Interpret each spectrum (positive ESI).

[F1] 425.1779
137.132;2  140.984;2  185.042;2  201.006;2  227.053;3  271.042;5  289.053;3  321.171;2  339.176;12  340.181;3  355.142;5  356.147;2  363.176;2(C18H28NaO6+ (CH2O3 lost))  373.153;2  381.188;53(C18H30NaO7+ (CO2 lost))  382.190;11  425.177;100(C19H30NaO9+ precursor)
Result: C19H30NaO9+; most likely C19H30O9 as [M+Na]+. No structure assigned. Likely class: Prenol lipids. Observed at 5.0 min.
Structure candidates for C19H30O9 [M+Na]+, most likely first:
  0.13 C=CC(C)(CCC=C(C)C)OC1OC(COC(=O)CC(=O)O)C(O)C(O)C1O
  0.12 CC(C)=CCCC(C)=CCOC1OC(COC(=O)CC(=O)O)C(O)C(O)C1O
  0.75 none of these

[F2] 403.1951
81.069;56(C6H9+)  83.084;16(C6H11+)  85.027;33(C4H5O2+)  87.007;26(C3H3O3+)  93.069;23(C7H9+)  95.085;45(C7H11+)  105.017;16(C3H5O4+)  105.068;30(C8H9+)  107.084;49(C8H11+)  109.100;16(C8H13+)  115.038;18(C5H7O3+)  119.084;34(C9H11+)  121.100;41(C9H13+)  123.043;16  123.116;43(C9H15+)  127.038;33(C6H7O3+)  131.084;29(C10H11+)  133.100;24(C10H13+)  135.116;31(C10H15+)  137.131;100(C10H17+)  143.084;18(C11H11+)  145.100;18(C11H13+)  147.115;57(C11H15+)  149.132;33(C11H17+)  157.099;29(C12H13+)  159.027;23(C6H7O5+)  159.116;41(C12H15+)  161.095;15(C11H13O+)  161.132;33(C12H17+)  165.127;17(C11H17O+)  171.116;19(C13H15+)  173.132;26(C13H17+)  177.128;17(C12H17O+)  189.124;17(C13H17O+)  197.131;15(C15H17+)  245.153;25(C16H21O2+ (C3H10O7 lost))
Result: C19H31O9+; most likely C19H30O9 as [M+H]+. No structure assigned. This ion alone may not settle the call. Observed at 5.0 min.

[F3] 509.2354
123.042;3  185.041;4  227.051;7  237.105;3  243.047;13  245.062;19  261.180;14  265.101;3  265.139;3  267.117;4  271.039;8  287.037;52  288.040;9  289.052;100  290.055;15  405.225;11  406.233;4  423.237;13(C23H35O7+ (CH3NaO3 lost))  424.235;3  447.236;34(C23H36NaO7+ (CH2O3 lost))  448.237;11  465.247;59(C23H38NaO8+ (CO2 lost))  466.249;17  491.224;91(C24H36NaO9+ (H2O lost))  492.228;30  509.235;98(C24H38NaO10+ precursor)
Result: C24H38NaO10+; most likely C24H38O10 as [M+Na]+. No structure assigned. Observed at 5.1 min.

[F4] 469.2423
81.070;12(C6H9+)  85.027;11(C4H5O2+)  87.007;6(C3H3O3+)  93.069;14(C7H9+)  95.084;14(C7H11+)  105.069;17(C8H9+)  107.084;30(C8H11+)  109.027;10(C6H5O2+)  109.100;22(C8H13+)  119.084;28(C9H11+)  121.100;17(C9H13+)  123.114;7  127.037;16(C6H7O3+)  131.084;9(C10H11+)  133.100;26(C10H13+)  135.115;29(C10H15+)  145.099;16(C11H13+)  147.117;41(C11H15+)  148.119;9  149.130;9(C11H17+)  159.028;9(C6H7O5+)  159.116;12(C12H15+)  161.130;21(C12H17+)  163.146;28(C12H19+)  175.145;16(C13H19+)  181.081;9  185.133;8(C14H17+)  187.146;6(C14H19+)  201.164;28(C15H21+)  203.178;100(C15H23+)  204.184;14  209.078;7  215.181;7  221.188;15(C15H25O+)  227.181;7  329.212;6
Result: Composition C24H37O9+; not identified further. Observed at 5.1 min.

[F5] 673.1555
135.044;5(C8H7O2+)  145.028;7(C9H5O2+)  163.038;100(C9H7O3+)  164.041;11  267.063;3  268.072;4  285.074;9(C16H13O5+)  313.068;11(C17H13O6+)  314.078;3  331.081;3  401.097;4  493.112;16(C26H21O10+ (C9H8O4 lost))  494.117;6
Result: C35H29O14+; most likely C35H28O14 as [M+H]+. No structure assigned. Observed at 5.2 min.
Structure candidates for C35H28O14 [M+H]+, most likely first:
  0.11 O=C(C=Cc1ccc(O)c(O)c1)OC(Cc1ccc(O)c2c1C(C(=O)OC=Cc1ccc(O)c(O)c1)C(c1ccc(O)c(O)c1)O2)C(=O)O (in silico)
  0.89 none of these

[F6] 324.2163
79.052;8(C6H7+)  81.069;11(C6H9+)  86.095;100(C5H12N+)  87.100;7  91.053;31(C7H7+)  93.069;29(C7H9+)  95.047;11(C6H7O+)  95.085;10(C7H11+)  97.064;8(C6H9O+)  105.068;36(C8H9+)  109.063;45(C7H9O+)  111.080;15(C7H11O+)  119.085;24(C9H11+)  123.042;8  123.079;21(C8H11O+)  131.085;20(C10H11+ (C8H19NO4 lost))  132.101;41(C6H14NO2+ (C12H16O2 lost))  133.100;83(C10H13+ (C8H17NO4 lost))  134.104;11  147.115;70(C11H15+ (C7H15NO4 lost))  148.116;15  149.096;22(C10H13O+ (C8H17NO3 lost))  151.074;16  151.111;87(C10H15O+ (C8H15NO3 lost))  152.113;10  157.017;7  165.125;18(C11H17O+ (C7H13NO3 lost))  175.111;17(C12H15O+ (C6H15NO3 lost))  193.082;8  193.123;14(C12H17O2+ (C6H13NO2 lost))  209.077;7  235.130;8  261.200;12  265.104;13  278.213;18  324.217;7(C18H30NO4+ precursor)
Result: [M+H]+ of C18H29NO4. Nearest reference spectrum JA-L-Ile, O=C(O)C(NC(=O)CC1CCC(=O)C1CC=CCC)C(C)CC; the fit is partial, so an isomer is as likely. Observed at 5.5 min.

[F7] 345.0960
108.020;3  136.015;5  148.051;8  149.058;5(C9H9O2+ (C9H8O5 lost))  256.072;11  269.044;12(C15H9O5+ (C3H8O2 lost))  284.067;100  285.071;16  287.053;4(C15H11O6+ (C3H6O lost))  297.039;5(C16H9O6+ (C2H8O lost))  301.069;5(C16H13O6+ (C2H4O lost))  302.079;3  312.062;85  313.065;14  315.049;11(C16H11O7+ (C2H6 lost))  329.066;8(C17H13O7+ (CH4 lost))  330.072;65  331.075;12  345.096;95(C18H17O7+ precursor)
Result: C18H17O7+; most likely C18H16O7 as [M+H]+. No structure assigned. Observed at 5.5 min.
Structure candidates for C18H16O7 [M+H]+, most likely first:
  0.50 Cirsilineol, COc1cc(-c2cc(=O)c3c(O)c(OC)c(OC)cc3o2)ccc1O
  0.31 Eupatorin, COc1ccc(-c2cc(=O)c3c(O)c(OC)c(OC)cc3o2)cc1O
  0.19 none of these

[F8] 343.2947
81.068;3  95.084;5(C7H11+)  109.064;4  121.061;4(C3H9N2O3+)  123.080;6(C8H11O+)  137.092;3  139.007;3  181.084;4  183.172;5(C12H23O+ (C7H16N2O2 lost))  205.037;4  213.041;4  240.231;100(C15H30NO+ (C4H9NO2 lost))  241.236;16  284.064;7  297.039;6  312.064;8  315.050;11  330.069;7
Result: Composition C19H39N2O3+; not identified further. Likely class: Carboxylic acids and derivatives. Observed at 5.7 min.

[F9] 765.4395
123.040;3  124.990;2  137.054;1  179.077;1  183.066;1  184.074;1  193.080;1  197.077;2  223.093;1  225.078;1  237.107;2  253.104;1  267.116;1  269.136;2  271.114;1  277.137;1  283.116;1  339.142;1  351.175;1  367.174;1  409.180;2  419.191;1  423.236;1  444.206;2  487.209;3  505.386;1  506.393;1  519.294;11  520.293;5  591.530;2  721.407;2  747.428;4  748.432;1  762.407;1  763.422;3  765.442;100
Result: Unassigned. Observed at 7.1 min.

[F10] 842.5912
107.085;3  121.101;4  123.042;8  123.118;3  137.059;9  179.064;4  181.085;4(C10H13O3+)  184.073;15  197.075;7  209.077;4  211.092;6(C11H15O4+)  221.116;5(C13H17O3+)  237.106;4  251.123;4(C14H19O4+)  253.105;5(C13H17O5+)  253.139;4  267.120;4(C14H19O5+)  271.115;8(C13H19O6+)  293.170;3  323.147;5(C17H23O6+)  335.258;9  339.140;4(C17H23O7+)  348.248;4  367.170;5(C19H27O7+)  397.364;5(C25H49O3+)  423.206;3  431.191;6  439.225;4  455.220;5  497.245;3  505.231;4  657.583;100  658.586;56  659.589;12  660.603;4
Result: phosphatidylserine; PS 40:3; C46H84NO10P; [M+H]+. Only the total of carbons and double bonds is known. Observed at 8.2 min.

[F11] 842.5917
109.100;4  123.040;4  137.056;3  184.073;23  209.077;4  335.255;4  348.255;4  397.364;6(C25H49O3+)  657.582;100  658.585;52  659.587;11
Result: Level 3: PS 40:3 | C46H84NO10P | [M+H]+. Observed at 8.7 min.

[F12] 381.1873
121.061;49(C6H10NaO+)  123.040;57  125.019;13(C4H6NaO3+)  137.056;25  163.071;14(C8H12NaO2+)  164.081;12  165.089;11  177.087;16(C9H14NaO2+)  179.068;38  179.102;25(C9H16NaO2+)  181.083;24  191.066;17  193.082;55  195.098;28  197.079;19  209.078;100  211.093;18  221.078;11(C10H14NaO4+ (C8H16O3 lost))  223.093;33  233.111;11(C12H18NaO3+ (C6H12O4 lost))  235.129;33(C12H20NaO3+ (C6H10O4 lost))  237.107;25(C11H18NaO4+ (C7H12O3 lost))  251.089;26(C11H16NaO5+ (C7H14O2 lost))  253.104;13  255.122;12(C13H19O5+ (C5H11NaO2 lost))  267.120;20  291.159;15(C17H23O4+ (CH7NaO3 lost))  293.139;10(C16H21O5+ (C2H9NaO2 lost))  293.170;20  295.147;10(C14H24NaO5+ (C4H6O2 lost))  307.147;12(C15H24NaO5+ (C3H6O2 lost))  321.131;41(C15H22NaO6+ (C3H8O lost))  321.167;14  323.143;27  379.174;27  381.186;75(C18H30NaO7+ precursor)
Result: C18H30NaO7+; most likely C18H30O7 as [M+Na]+. No structure assigned. Observed at 12.4 min.

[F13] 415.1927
121.061;20(C6H10NaO+)  123.041;80  124.046;7  125.019;11(C4H6NaO3+)  137.055;15  139.073;14  163.069;10  165.050;9(C7H10NaO3+)  166.059;6  179.066;9(C8H12NaO3+)  179.104;8  181.082;11(C8H14NaO3+)  183.061;11(C7H12NaO4+)  193.082;15(C9H14NaO3+)  195.098;13  197.077;33(C8H14NaO4+)  204.106;6  207.099;21  209.078;100  210.079;15  211.092;8(C9H16NaO4+)  223.093;32  235.126;7  237.109;12(C11H18NaO4+ (C7H14O5 lost))  251.089;16(C11H16NaO5+ (C7H16O4 lost))  253.102;15(C11H18NaO5+ (C7H14O4 lost))  253.136;8  255.119;19  265.107;7  267.119;16(C12H20NaO5+ (C6H12O4 lost))  269.134;6(C12H22NaO5+ (C6H10O4 lost))  283.113;11(C12H20NaO6+ (C6H12O3 lost))  412.203;7  413.177;6  413.287;11  415.194;14(C18H32NaO9+ precursor)
Result: Composition C18H32NaO9+; not identified further. This ion alone may not settle the call. Observed at 12.6 min.

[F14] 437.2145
121.062;17  123.041;93  137.057;19  165.049;19(C7H10NaO3+)  177.089;31  179.067;40  181.082;35(C8H14NaO3+)  191.068;27  193.083;56  195.097;39(C9H16NaO3+)  197.078;26  209.078;100  219.099;19  221.114;28  223.092;45  233.113;16  235.126;37(C12H20NaO3+)  237.108;77  249.106;17(C12H18NaO4+ (C9H16O4 lost))  251.088;25  251.126;52  253.104;22  263.124;18  265.104;18  267.122;23(C14H19O5+ (C7H15NaO3 lost))  277.137;23(C14H22NaO4+ (C7H12O4 lost))  293.136;27  307.154;23(C17H23O5+ (C4H11NaO3 lost))  311.144;19  365.156;19  379.173;19  434.298;17  435.201;38  435.236;25  435.276;27  437.213;61(C21H34NaO8+ precursor)
Result: C21H34NaO8+; most likely C21H34O8 as [M+Na]+. No structure assigned. Observed at 12.9 min.

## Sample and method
Source given for the study: food metagenome
Instrument: maXis
Sample metadata: extract: ethanol; method: C18 RP-UHPLC, Bruker maXis Impact Q-TOF, positive mode LC-MS/MS; material: food and beverage
Project: Global Foodomics dataset 3500
MassIVE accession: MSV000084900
